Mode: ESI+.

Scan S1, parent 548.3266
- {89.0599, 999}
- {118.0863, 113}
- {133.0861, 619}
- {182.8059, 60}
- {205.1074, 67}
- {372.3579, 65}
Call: Ion C23H50NO13+, likely [M+NH4]+ of C23H46O13; structure open. Class: Carboxylic acids and derivatives. RT = 155 s.
Peak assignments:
  89.0599 = C4H9O2+
  133.0861 = C6H13O3+
  205.1074 = C9H17O5+
Chance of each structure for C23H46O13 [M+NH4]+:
  O=C(O)CCOCCOCCOCCOCCOCCOCCOCCOCCOCCOCCO 20%
  COC(=O)COCCOCCOCCOCCOCCOCCOCCOCCOCCOCCO 12%
  O=COCCOCCOCCOCCOCCOCCOCCOCCOCCOCCOCCO (in silico) 11%
  none of these 57%

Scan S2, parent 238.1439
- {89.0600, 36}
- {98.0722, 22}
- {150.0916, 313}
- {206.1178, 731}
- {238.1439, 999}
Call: Ion formula C13H20NO3+; adduct and structure open. RT = 123 s.
Peak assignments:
  150.0916 = C9H12NO+ (loss of C4H8O2)
  206.1178 = C12H16NO2+ (loss of CH4O)
  238.1439 = precursor

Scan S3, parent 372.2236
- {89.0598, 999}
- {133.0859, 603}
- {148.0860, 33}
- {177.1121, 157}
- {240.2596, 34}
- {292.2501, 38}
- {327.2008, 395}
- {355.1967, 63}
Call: Ion C15H34NO9+, likely [M+NH4]+ of C15H30O9; structure open. Class: Carboxylic acids and derivatives. RT = 130 s.
Peak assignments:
  89.0598 = C4H9O2+
  133.0859 = C6H13O3+
  177.1121 = C8H17O4+
  327.2008 = C14H31O8+ (loss of CH3NO)
  355.1967 = C15H31O9+ (loss of NH3)
Chance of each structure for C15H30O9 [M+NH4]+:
  O=C(O)CCOCCOCCOCCOCCOCCOCCO 43%
  COC(=O)COCCOCCOCCOCCOCCOCCO 9%
  none of these 48%

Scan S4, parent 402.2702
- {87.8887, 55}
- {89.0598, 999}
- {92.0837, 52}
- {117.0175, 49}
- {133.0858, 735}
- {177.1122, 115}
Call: Ion C17H40NO9+, likely [M+NH4]+ of C17H36O9; structure open. Class: Organooxygen compounds. RT = 132 s.
Peak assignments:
  89.0598 = C4H9O2+
  117.0175 = C4H5O4+
  133.0858 = C6H13O3+
  177.1122 = C8H17O4+
Chance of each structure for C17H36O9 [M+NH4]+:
  COCCOCCOCCOCCOCCOCCOCCOCCO 23%
  OCCOCCOCCOCCCOCCOCCOCCOCCO (in silico) 6%
  OCCOCCOCCCOCCOCCOCCOCCOCCO (in silico) 3%
  none of these 68%

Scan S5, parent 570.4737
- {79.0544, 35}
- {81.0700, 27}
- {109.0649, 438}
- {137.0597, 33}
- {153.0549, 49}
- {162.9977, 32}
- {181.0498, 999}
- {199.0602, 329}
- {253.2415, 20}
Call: Ion C33H64NO6+, likely [M+NH4]+ of C33H60O6; structure open. RT = 413 s.
Peak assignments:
  109.0649 = C7H9O+
  153.0549 = C8H9O3+
  181.0498 = C9H9O4+
  199.0602 = C9H11O5+
Chance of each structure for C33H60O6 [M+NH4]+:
  tris(2-ethylhexyl) cyclohexane-1,2,4-tricarboxylate, CCCCC(CC)COC(=O)C1CCC(C(=O)OCC(CC)CCCC)C(C(=O)OCC(CC)CCCC)C1 19%
  tris(2-ethylhexyl) cyclohexane-1,2,3-tricarboxylate, CCCCC(CC)COC(=O)C1CCCC(C(=O)OCC(CC)CCCC)C1C(=O)OCC(CC)CCCC 5%
  tris(2-ethylhexyl) cyclohexane-1,3,5-tricarboxylate, CCCCC(CC)COC(=O)C1CC(C(=O)OCC(CC)CCCC)CC(C(=O)OCC(CC)CCCC)C1 5%
  tris(6-methylheptyl) cyclohexane-1,2,4-tricarboxylate, CC(C)CCCCCOC(=O)C1CCC(C(=O)OCCCCCC(C)C)C(C(=O)OCCCCCC(C)C)C1 4%
  trioctyl cyclohexane-1,2,4-tricarboxylate, CCCCCCCCOC(=O)C1CCC(C(=O)OCCCCCCCC)C(C(=O)OCCCCCCCC)C1 4%
  none of these 63%

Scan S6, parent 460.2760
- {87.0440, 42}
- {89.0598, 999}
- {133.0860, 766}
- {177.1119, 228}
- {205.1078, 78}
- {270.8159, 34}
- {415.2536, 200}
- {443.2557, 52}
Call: Ion C19H42NO11+, likely [M+NH4]+ of C19H38O11; structure open. Class: Carboxylic acids and derivatives. RT = 145 s.
Peak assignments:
  87.0440 = C4H7O2+
  89.0598 = C4H9O2+
  133.0860 = C6H13O3+
  177.1119 = C8H17O4+
  205.1078 = C9H17O5+
  415.2536 = C18H39O10+ (loss of CH3NO)
Chance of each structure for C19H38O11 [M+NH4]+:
  O=COCCOCCOCCOCCOCCOCCOCCOCCOCCO (in silico) 18%
  O=C(O)CCOCCOCCOCCOCCOCCOCCOCCOCCO 12%
  none of these 70%

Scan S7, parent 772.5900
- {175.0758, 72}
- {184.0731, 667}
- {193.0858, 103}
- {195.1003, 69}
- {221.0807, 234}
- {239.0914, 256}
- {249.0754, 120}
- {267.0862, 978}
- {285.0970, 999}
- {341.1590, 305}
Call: Formula only (level 4): ion C43H83NO8P+; adduct uncertain. RT = 418 s.
Peak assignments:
  175.0758 = C11H11O2+
  184.0731 = C5H15NO4P+
  193.0858 = C11H13O3+
  221.0807 = C12H13O4+
  239.0914 = C12H15O5+
  249.0754 = C13H13O5+

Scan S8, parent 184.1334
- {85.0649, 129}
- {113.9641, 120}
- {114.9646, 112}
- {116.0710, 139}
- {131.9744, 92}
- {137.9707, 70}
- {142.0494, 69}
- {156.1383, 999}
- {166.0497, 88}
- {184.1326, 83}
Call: Ion formula C10H18NO2+; adduct and structure open. This ion alone may not settle the call. RT = 117 s.
Peak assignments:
  85.0649 = C5H9O+ (loss of C5H9NO)
  116.0710 = C5H10NO2+ (loss of C5H8)
  156.1383 = C9H18NO+ (loss of CO)
  184.1326 = precursor

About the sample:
Mass spectrometer: Q-Exactive
Study design: Time-course metabolomics of sprouting corn seeds, roots and sprouts, comparing uninoculated controls with seeds treated with Bacillus subtilis (SRF) and a wild-type Bacillus strain (WT). The design samples four time points across plant tissues.
Run type: blank
Title: Corn Time Laps II
Tags: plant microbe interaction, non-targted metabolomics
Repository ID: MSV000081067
